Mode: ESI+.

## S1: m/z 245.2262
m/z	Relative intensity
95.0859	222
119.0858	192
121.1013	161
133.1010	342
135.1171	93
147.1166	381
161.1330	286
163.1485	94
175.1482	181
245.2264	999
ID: Composition C18H29+; not identified further. Estimated probability 1.00. RT 7.7 min.
Peak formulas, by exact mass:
- 245.2264 C18H29+ (precursor)
- 175.1482 C13H19+
- 163.1485 C12H19+
- 161.1330 C12H17+
- 147.1166 C11H15+
- 135.1171 C10H15+
- 133.1010 C10H13+
- 121.1013 C9H13+
- 119.0858 C9H11+
- 95.0859 C7H11+

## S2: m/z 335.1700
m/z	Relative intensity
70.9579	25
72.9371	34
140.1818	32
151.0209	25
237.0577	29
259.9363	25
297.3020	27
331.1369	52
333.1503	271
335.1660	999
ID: Unknown. RT 7.9 min.

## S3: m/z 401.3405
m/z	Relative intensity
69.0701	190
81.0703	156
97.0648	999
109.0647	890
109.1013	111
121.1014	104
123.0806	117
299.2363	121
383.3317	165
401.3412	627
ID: Composition C27H45O2+; not identified further. Likely class: Steroids and steroid derivatives. Estimated probability 1.00. RT 8.0 min.
Peak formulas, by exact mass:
- 401.3412 C27H45O2+ (precursor)
- 383.3317 C27H43O+
- 299.2363 C21H31O+
- 123.0806 C8H11O+
- 121.1014 C9H13+
- 109.1013 C8H13+
- 109.0647 C7H9O+
- 97.0648 C6H9O+
- 81.0703 C6H9+
- 69.0701 C5H9+

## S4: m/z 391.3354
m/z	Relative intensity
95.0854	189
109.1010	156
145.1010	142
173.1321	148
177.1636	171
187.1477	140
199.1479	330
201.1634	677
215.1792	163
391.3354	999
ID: Composition C29H43+; not identified further. This ion alone may not settle the call. Estimated probability 0.98. RT 8.1 min.
Peak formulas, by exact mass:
- 391.3354 C29H43+ (precursor)
- 215.1792 C16H23+
- 201.1634 C15H21+
- 199.1479 C15H19+
- 187.1477 C14H19+
- 177.1636 C13H21+
- 173.1321 C13H17+
- 145.1010 C11H13+
- 109.1010 C8H13+
- 95.0854 C7H11+

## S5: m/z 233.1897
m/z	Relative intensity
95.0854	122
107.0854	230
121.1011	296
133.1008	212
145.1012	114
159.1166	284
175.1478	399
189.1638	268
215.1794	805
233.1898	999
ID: Composition C16H25O+; not identified further. Estimated probability 1.00. RT 8.0 min.
Peak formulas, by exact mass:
- 233.1898 C16H25O+ (precursor)
- 215.1794 C16H23+
- 189.1638 C14H21+
- 175.1478 C13H19+
- 159.1166 C12H15+
- 145.1012 C11H13+
- 133.1008 C10H13+
- 121.1011 C9H13+
- 107.0854 C8H11+
- 95.0854 C7H11+

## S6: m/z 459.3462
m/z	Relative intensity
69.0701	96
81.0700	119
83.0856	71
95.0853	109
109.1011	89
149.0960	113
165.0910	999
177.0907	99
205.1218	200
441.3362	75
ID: Composition C29H47O4+; not identified further. Likely class: Prenol lipids. Estimated probability 1.00. RT 7.9 min.
Peak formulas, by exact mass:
- 441.3362 C29H45O3+
- 205.1218 C13H17O2+
- 177.0907 C11H13O2+
- 165.0910 C10H13O2+
- 149.0960 C10H13O+
- 109.1011 C8H13+
- 95.0853 C7H11+
- 83.0856 C6H11+
- 81.0700 C6H9+
- 69.0701 C5H9+

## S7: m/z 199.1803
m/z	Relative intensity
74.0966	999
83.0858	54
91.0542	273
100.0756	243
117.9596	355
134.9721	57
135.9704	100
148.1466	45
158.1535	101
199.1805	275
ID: C11H23N2O+; most likely C11H22N2O as [M+H]+. No structure assigned. Likely class: Organic carbonic acids and derivatives. Estimated probability 0.95. RT 7.6 min.
Structure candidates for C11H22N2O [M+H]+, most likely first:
- 3-cyclohexyl-1,1-diethylurea, CCN(CC)C(=O)NC1CCCCC1 0.38
- something else 0.62
Peak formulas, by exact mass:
- 199.1805 C11H23N2O+ (precursor)
- 158.1535 C9H20NO+
- 100.0756 C5H10NO+
- 91.0542 C7H7+
- 83.0858 C6H11+
- 74.0966 C4H12N+

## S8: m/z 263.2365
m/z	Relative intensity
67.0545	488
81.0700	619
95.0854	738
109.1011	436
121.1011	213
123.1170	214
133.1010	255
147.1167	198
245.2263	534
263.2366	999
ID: Composition C18H31O+; not identified further. Likely class: Fatty Acyls. Possibly formed in the source. Estimated probability 1.00. RT 7.9 min.
Peak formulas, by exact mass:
- 263.2366 C18H31O+ (precursor)
- 245.2263 C18H29+
- 147.1167 C11H15+
- 133.1010 C10H13+
- 123.1170 C9H15+
- 121.1011 C9H13+
- 109.1011 C8H13+
- 95.0854 C7H11+
- 81.0700 C6H9+
- 67.0545 C5H7+

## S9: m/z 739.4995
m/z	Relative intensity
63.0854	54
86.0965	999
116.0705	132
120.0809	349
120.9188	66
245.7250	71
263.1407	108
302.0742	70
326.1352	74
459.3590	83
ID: C42H67N4O7+; most likely C42H66N4O7 as [M+H]+. No structure assigned. Likely class: Carboxylic acids and derivatives. Estimated probability 0.90. RT 7.6 min.
Structure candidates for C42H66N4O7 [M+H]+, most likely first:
- CCCCCC=CCC=CCCCCCCCC(=O)NC(C(=O)NC(C(=O)NC(Cc1ccccc1)C(=O)N1CCCC1C(=O)O)C(C)CC)C(C)O (in silico) 0.18
- something else 0.82
Peak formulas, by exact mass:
- 459.3590 C28H47N2O3+
- 326.1352 C14H20N3O6+
- 263.1407 C17H17N3+•
- 120.0809 C8H10N+
- 116.0705 C5H10NO2+
- 86.0965 C5H12N+

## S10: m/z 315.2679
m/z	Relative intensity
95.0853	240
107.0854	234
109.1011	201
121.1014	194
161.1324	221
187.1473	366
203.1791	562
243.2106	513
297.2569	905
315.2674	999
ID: Composition C22H35O+; not identified further. Likely class: Steroids and steroid derivatives. Estimated probability 1.00. RT 8.0 min.
Peak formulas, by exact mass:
- 315.2674 C22H35O+ (precursor)
- 297.2569 C22H33+
- 243.2106 C18H27+
- 203.1791 C15H23+
- 187.1473 C14H19+
- 161.1324 C12H17+
- 121.1014 C9H13+
- 109.1011 C8H13+
- 107.0854 C8H11+
- 95.0853 C7H11+

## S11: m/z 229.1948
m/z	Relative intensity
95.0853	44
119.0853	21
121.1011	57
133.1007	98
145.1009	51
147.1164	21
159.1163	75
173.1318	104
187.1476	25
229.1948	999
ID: Composition C17H25+; not identified further. Estimated probability 0.99. RT 8.0 min.
Peak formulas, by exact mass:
- 229.1948 C17H25+ (precursor)
- 187.1476 C14H19+
- 173.1318 C13H17+
- 159.1163 C12H15+
- 147.1164 C11H15+
- 145.1009 C11H13+
- 133.1007 C10H13+
- 121.1011 C9H13+
- 119.0853 C9H11+
- 95.0853 C7H11+

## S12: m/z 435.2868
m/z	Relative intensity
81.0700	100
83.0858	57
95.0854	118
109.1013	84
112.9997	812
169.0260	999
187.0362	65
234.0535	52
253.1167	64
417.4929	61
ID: C22H44O6P+; most likely C22H43O6P as [M+H]+. No structure assigned. Estimated probability 0.96. RT 7.7 min.
Structure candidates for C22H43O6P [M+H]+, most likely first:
- CCCCCCCCC=CCCCCCCC=COCC(O)COP(=O)(O)OC (in silico) 0.15
- something else 0.85
Peak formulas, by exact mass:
- 187.0362 C4H12O6P+
- 169.0260 C4H10O5P+
- 112.9997 CH6O4P+
- 109.1013 C8H13+
- 95.0854 C7H11+
- 83.0858 C6H11+
- 81.0700 C6H9+

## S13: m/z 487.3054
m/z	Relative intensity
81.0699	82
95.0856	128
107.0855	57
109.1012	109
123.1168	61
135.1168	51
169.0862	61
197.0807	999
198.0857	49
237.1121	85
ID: Composition C29H43O6+; not identified further. Likely class: Prenol lipids. Estimated probability 1.00. RT 7.7 min.
Peak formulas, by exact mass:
- 237.1121 C13H17O4+
- 197.0807 C10H13O4+
- 169.0862 C9H13O3+
- 135.1168 C10H15+
- 123.1168 C9H15+
- 109.1012 C8H13+
- 107.0855 C8H11+
- 95.0856 C7H11+
- 81.0699 C6H9+

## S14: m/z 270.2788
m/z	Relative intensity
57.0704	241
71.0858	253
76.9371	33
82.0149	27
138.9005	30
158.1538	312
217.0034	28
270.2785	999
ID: C17H36NO+; most likely C17H35NO as [M+H]+. No structure assigned. Estimated probability 0.97. RT 7.9 min.
Structure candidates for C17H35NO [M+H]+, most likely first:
- N,N-bis(2-ethylhexyl)formamide, CCCCC(CC)CN(C=O)CC(CC)CCCC 0.28
- N,N-dioctylformamide, CCCCCCCCN(C=O)CCCCCCCC 0.06
- N-octylnonanamide, CCCCCCCCNC(=O)CCCCCCCC 0.04
- something else 0.62
Peak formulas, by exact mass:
- 270.2785 C17H36NO+ (precursor)
- 158.1538 C9H20NO+
- 71.0858 C5H11+
- 57.0704 C4H9+

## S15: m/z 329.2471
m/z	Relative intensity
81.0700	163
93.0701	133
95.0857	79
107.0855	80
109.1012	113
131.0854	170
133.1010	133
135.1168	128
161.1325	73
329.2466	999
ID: Composition C22H33O2+; not identified further. Likely class: Fatty Acyls. Estimated probability 1.00. RT 7.7 min.
Peak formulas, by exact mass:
- 329.2466 C22H33O2+ (precursor)
- 161.1325 C12H17+
- 135.1168 C10H15+
- 133.1010 C10H13+
- 131.0854 C10H11+
- 109.1012 C8H13+
- 107.0855 C8H11+
- 95.0857 C7H11+
- 93.0701 C7H9+
- 81.0700 C6H9+

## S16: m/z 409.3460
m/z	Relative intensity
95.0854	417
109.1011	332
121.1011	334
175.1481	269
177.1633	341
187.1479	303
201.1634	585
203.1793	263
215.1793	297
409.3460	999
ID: Composition C29H45O+; not identified further. Estimated probability 1.00. RT 8.1 min.
Peak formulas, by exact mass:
- 409.3460 C29H45O+ (precursor)
- 215.1793 C16H23+
- 203.1793 C15H23+
- 201.1634 C15H21+
- 187.1479 C14H19+
- 177.1633 C13H21+
- 175.1481 C13H19+
- 121.1011 C9H13+
- 109.1011 C8H13+
- 95.0854 C7H11+

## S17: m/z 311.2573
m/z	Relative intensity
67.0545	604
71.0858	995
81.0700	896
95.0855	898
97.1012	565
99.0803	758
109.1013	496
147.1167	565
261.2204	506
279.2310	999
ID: Composition C19H35O3+; not identified further. Likely class: Fatty Acyls. Estimated probability 1.00. RT 7.9 min.
Peak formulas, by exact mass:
- 279.2310 C18H31O2+
- 261.2204 C18H29O+
- 147.1167 C11H15+
- 109.1013 C8H13+
- 99.0803 C6H11O+
- 97.1012 C7H13+
- 95.0855 C7H11+
- 81.0700 C6H9+
- 71.0858 C5H11+
- 67.0545 C5H7+

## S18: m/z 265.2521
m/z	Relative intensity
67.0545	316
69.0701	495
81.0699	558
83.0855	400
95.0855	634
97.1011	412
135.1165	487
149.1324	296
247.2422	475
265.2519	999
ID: FA 18:1, C18H34O2, [M+H-H2O]+ (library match). Class: fatty acid. RT 8.0 min.
Peak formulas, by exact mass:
- 265.2519 C18H33O+ (precursor)
- 247.2422 C18H31+
- 149.1324 C11H17+
- 135.1165 C10H15+
- 97.1011 C7H13+
- 95.0855 C7H11+
- 83.0855 C6H11+
- 81.0699 C6H9+
- 69.0701 C5H9+
- 67.0545 C5H7+

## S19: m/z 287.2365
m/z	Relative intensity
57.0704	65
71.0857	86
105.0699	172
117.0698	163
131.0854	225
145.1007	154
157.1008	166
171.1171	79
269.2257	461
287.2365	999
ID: Composition C20H31O+; not identified further. Likely class: Fatty Acyls. Estimated probability 1.00. RT 7.8 min.
Peak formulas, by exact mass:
- 287.2365 C20H31O+ (precursor)
- 269.2257 C20H29+
- 171.1171 C13H15+
- 157.1008 C12H13+
- 145.1007 C11H13+
- 131.0854 C10H11+
- 117.0698 C9H9+
- 105.0699 C8H9+
- 71.0857 C5H11+
- 57.0704 C4H9+

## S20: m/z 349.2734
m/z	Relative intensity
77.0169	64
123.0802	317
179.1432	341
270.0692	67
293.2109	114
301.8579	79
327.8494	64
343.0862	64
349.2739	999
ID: Composition C22H37O3+; not identified further. Estimated probability 0.99. RT 8.0 min.
Structure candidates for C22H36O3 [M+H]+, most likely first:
- CCCC=Cc1oc(CCCCCCCCCCC(=O)O)c(C)c1C 0.13
- something else 0.87
Peak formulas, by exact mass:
- 349.2739 C22H37O3+ (precursor)
- 293.2109 C18H29O3+
- 179.1432 C12H19O+
- 123.0802 C8H11O+

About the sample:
Sample origin: Mus musculus
MS platform: Q Exactive
Study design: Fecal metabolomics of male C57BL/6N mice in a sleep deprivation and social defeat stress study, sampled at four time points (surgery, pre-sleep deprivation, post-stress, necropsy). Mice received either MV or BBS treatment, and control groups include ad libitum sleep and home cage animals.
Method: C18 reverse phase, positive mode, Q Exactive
Treatment: BBS (control)
Time: post stress
Latitude and longitude as deposited: 42.06 N, 87.67 W
Material: stool
Extract: methanol-water (1:1)
Sleep: sleep deprivation
Strain: C57BL/6N
Project: ONR Primary - Stool
Tags: sleep, GNPS, ONR, Stool, Metabolomics
MassIVE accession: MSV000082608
